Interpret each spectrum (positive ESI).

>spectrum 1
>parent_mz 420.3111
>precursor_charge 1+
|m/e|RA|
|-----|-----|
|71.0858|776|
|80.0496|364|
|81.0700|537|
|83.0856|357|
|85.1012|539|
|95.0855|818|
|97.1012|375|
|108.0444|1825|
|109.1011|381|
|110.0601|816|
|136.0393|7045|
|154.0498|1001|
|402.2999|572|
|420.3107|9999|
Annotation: Composition C25H42NO4+; not identified further. Likely class: Benzene and substituted derivatives. Confidence 1.00. It comes off at 12.5 min.
Peak assignments: 71.0858 C5H11+; 80.0496 C5H6N+; 81.0700 C6H9+; 83.0856 C6H11+; 85.1012 C6H13+; 95.0855 C7H11+; 97.1012 C7H13+; 108.0444 C6H6NO+; 109.1011 C8H13+; 110.0601 C6H8NO+; 136.0393 C7H6NO2+; 154.0498 C7H8NO3+; 402.2999 C25H40NO3+ (H2O lost); 420.3107 C25H42NO4+ (precursor)

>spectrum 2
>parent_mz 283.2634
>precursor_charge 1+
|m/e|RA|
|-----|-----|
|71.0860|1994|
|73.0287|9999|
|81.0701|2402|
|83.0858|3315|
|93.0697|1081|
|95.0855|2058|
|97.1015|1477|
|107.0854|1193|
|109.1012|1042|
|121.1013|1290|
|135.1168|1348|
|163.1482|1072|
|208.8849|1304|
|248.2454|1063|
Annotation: Likely formula C18H34O2 ([M+H]+, ion C18H35O2+). Confidence 0.87. It comes off at 12.5 min.
Peak assignments: 71.0860 C5H11+; 73.0287 C3H5O2+; 81.0701 C6H9+; 83.0858 C6H11+; 93.0697 C7H9+ (C11H26O2 lost); 95.0855 C7H11+ (C11H24O2 lost); 97.1015 C7H13+ (C11H22O2 lost); 107.0854 C8H11+ (C10H24O2 lost); 109.1012 C8H13+ (C10H22O2 lost)

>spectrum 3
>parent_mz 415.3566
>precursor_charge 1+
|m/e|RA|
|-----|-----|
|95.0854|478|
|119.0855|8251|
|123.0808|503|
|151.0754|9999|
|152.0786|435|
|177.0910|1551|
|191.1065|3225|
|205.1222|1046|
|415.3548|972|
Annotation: Composition C28H47O2+; not identified further. Confidence 0.98. It comes off at 12.3 min.
Structure candidates for C28H46O2 [M+H]+, most likely first: CC(C)=CCCC(C)CCCC(C)CCCC1(C)CCc2cc(O)c(C)c(C)c2O1 (8%); CC(=CCCC(C)CCCC1(C)CCc2c(C)c(O)cc(C)c2O1)CCCC(C)C (8%); CC(=CCC1=CC(=O)C(C)=C(C)C1=O)CCCC(C)CCCC(C)CCCC(C)C (7%); none of these (77%)
Peak assignments: 95.0854 C7H11+; 119.0855 C9H11+; 123.0808 C8H11O+; 151.0754 C9H11O2+; 177.0910 C11H13O2+; 191.1065 C12H15O2+; 205.1222 C13H17O2+; 415.3548 C28H47O2+ (precursor)

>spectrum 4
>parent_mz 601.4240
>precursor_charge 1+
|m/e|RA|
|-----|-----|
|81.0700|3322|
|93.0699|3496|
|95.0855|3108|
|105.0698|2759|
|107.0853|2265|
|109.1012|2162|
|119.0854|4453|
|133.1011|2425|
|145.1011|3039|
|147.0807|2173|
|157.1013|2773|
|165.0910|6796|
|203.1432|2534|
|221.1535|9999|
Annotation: Composition C40H57O4+; not identified further. Confidence 1.00. It comes off at 12.6 min.
Peak assignments: 81.0700 C6H9+; 93.0699 C7H9+; 95.0855 C7H11+; 105.0698 C8H9+; 107.0853 C8H11+; 109.1012 C8H13+; 119.0854 C9H11+; 133.1011 C10H13+; 145.1011 C11H13+; 147.0807 C10H11O+; 157.1013 C12H13+; 165.0910 C10H13O2+; 203.1432 C14H19O+; 221.1535 C14H21O2+

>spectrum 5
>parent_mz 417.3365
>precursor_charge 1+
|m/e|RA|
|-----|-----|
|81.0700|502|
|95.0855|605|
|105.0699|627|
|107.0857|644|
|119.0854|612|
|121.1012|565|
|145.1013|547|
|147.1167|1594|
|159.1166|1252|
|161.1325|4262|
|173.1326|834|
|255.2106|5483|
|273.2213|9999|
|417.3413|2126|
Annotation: [M+H]+ of Tigogenin (C27H44O3); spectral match. C1CC(O)CC2CCC3C(CCC4(C)C3CC3OC5(CCC(C)CO5)C(C)C34)C12C. Class: Prenol lipids. It comes off at 12.4 min.
Peak assignments: 81.0700 C6H9+; 95.0855 C7H11+; 105.0699 C8H9+; 107.0857 C8H11+; 119.0854 C9H11+; 145.1013 C11H13+; 147.1167 C11H15+; 159.1166 C12H15+; 161.1325 C12H17+; 173.1326 C13H17+; 255.2106 C19H27+ (C8H18O3 lost); 273.2213 C19H29O+ (C8H16O2 lost); 417.3413 C27H45O3+ (precursor)

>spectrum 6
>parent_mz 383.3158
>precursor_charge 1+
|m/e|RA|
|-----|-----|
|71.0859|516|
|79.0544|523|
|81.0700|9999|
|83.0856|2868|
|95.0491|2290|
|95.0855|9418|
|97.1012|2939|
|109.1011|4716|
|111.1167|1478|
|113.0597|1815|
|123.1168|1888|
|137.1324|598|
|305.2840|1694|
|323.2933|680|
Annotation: Level 3: related to the [M+H-H2O]+ ion of 2,4-dihydroxyheptadecyl acetate, CCCCCCCCCCCCCC(O)CC(O)COC(C)=O, with +C4H6O (+70.0419 Da). That gives C23H43O4+. The link is tentative. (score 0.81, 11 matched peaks). It comes off at 12.5 min.
Peak assignments: 79.0544 C6H7+; 81.0700 C6H9+; 83.0856 C6H11+; 95.0855 C7H11+; 97.1012 C7H13+; 109.1011 C8H13+; 111.1167 C8H15+; 123.1168 C9H15+; 137.1324 C10H17+; 305.2840 C21H37O+ (C2H6O3 lost)

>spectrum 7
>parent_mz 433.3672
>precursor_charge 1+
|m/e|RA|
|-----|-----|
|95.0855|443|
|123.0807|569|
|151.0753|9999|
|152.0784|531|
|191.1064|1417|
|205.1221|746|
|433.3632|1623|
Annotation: Likely formula C28H48O3 ([M+H]+, ion C28H49O3+). Likely class: Prenol lipids. Confidence 0.96. It comes off at 12.7 min.
Structure candidates for C28H48O3 [M+H]+, most likely first: 13'-Hydroxy-gamma-tocopherol, Cc1c(O)cc2c(c1C)OC(C)(CCCC(C)CCCC(C)CCCC(C)CO)CC2 (30%); Cc1cc(O)c(C)c2c1OC(C)(CCCC(C)CCCC(C)CCCC(C)CO)CC2 (in silico) (4%); none of these (66%)
Peak assignments: 95.0855 C7H11+; 123.0807 C8H11O+; 151.0753 C9H11O2+; 191.1064 C12H15O2+; 205.1221 C13H17O2+; 433.3632 C28H49O3+ (precursor)

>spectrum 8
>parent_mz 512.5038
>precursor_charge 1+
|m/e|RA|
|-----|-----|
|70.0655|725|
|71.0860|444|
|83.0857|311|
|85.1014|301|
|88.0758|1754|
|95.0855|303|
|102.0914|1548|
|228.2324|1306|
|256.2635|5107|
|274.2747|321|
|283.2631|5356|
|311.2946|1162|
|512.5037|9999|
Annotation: Composition C32H66NO3+; not identified further. Confidence 0.99. It comes off at 12.6 min.
Peak assignments: 70.0655 C4H8N+; 71.0860 C5H11+; 83.0857 C6H11+; 85.1014 C6H13+; 88.0758 C4H10NO+; 95.0855 C7H11+; 102.0914 C5H12NO+; 228.2324 C14H30NO+; 256.2635 C16H34NO+; 274.2747 C16H36NO2+; 283.2631 C18H35O2+; 311.2946 C20H39O2+; 512.5037 C32H66NO3+ (precursor)

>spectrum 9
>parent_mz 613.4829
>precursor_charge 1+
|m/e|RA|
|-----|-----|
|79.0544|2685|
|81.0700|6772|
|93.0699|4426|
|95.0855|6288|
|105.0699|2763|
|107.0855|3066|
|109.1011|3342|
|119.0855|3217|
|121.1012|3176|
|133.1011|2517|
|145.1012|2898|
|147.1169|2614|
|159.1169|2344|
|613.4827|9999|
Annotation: Likely formula C39H64O5 ([M+H]+, ion C39H65O5+). Likely class: Glycerolipids. Confidence 0.95. It comes off at 12.6 min.
Peak assignments: 79.0544 C6H7+; 81.0700 C6H9+; 93.0699 C7H9+; 95.0855 C7H11+; 105.0699 C8H9+; 107.0855 C8H11+; 109.1011 C8H13+; 119.0855 C9H11+; 133.1011 C10H13+; 145.1012 C11H13+; 147.1169 C11H15+; 159.1169 C12H15+; 613.4827 C39H65O5+ (precursor)

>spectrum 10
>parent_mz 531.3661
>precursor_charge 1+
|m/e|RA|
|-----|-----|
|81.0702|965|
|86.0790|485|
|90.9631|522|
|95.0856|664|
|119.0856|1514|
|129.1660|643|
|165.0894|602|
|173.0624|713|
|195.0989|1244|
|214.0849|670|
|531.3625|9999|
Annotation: Composition C30H52NaO6+; not identified further. Confidence 0.91. It comes off at 12.6 min.
Peak assignments: 81.0702 C6H9+; 95.0856 C7H11+; 119.0856 C9H11+; 165.0894 C8H14NaO2+; 195.0989 C9H16NaO3+; 531.3625 C30H52NaO6+ (precursor)

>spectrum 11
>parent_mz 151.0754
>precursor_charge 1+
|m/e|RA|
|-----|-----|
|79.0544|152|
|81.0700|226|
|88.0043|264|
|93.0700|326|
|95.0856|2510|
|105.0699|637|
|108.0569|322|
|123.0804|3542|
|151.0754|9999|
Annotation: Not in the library, but it fragments like 4-Methylcatechol (Cc1ccc(O)c(O)c1) offset by +26.0157 = +C2H2. Ion C9H11O2+, neutral C9H10O2. Suggests C2H2 more (two carbons and a double bond). Treat the relationship as a lead only. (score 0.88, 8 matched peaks). It comes off at 12.4 min.
Peak assignments: 79.0544 C6H7+ (C3H4O2 lost); 81.0700 C6H9+ (C3H2O2 lost); 93.0700 C7H9+ (C2H2O2 lost); 95.0856 C7H11+ (C2O2 lost); 105.0699 C8H9+ (CH2O2 lost); 123.0804 C8H11O+ (CO lost); 151.0754 C9H11O2+ (precursor)

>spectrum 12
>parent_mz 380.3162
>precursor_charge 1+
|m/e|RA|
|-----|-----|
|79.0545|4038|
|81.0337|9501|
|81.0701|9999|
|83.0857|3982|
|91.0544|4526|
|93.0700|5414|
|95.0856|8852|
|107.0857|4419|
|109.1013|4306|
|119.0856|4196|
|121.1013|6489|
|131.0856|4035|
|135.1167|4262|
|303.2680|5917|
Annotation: Composition C23H42NO3+; not identified further. Confidence 0.99. It comes off at 12.7 min.
Peak assignments: 79.0545 C6H7+; 81.0337 C5H5O+; 81.0701 C6H9+; 83.0857 C6H11+; 91.0544 C7H7+; 93.0700 C7H9+; 95.0856 C7H11+; 107.0857 C8H11+; 109.1013 C8H13+; 119.0856 C9H11+; 131.0856 C10H11+; 303.2680 C21H35O+ (C2H7NO2 lost)

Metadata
Organisms in the study include: Homo sapiens, Solanum lycopersicum
Acquired on: Q Exactive
This injection: extract: 70/30 methanol/water, SPE; group: mixture percent fecal 1_fecal 2_tomato_serum: 20_20_40_20; material: mixture of extracts; method: C18-polar chromatography, positive mode, Q Exactive
Study: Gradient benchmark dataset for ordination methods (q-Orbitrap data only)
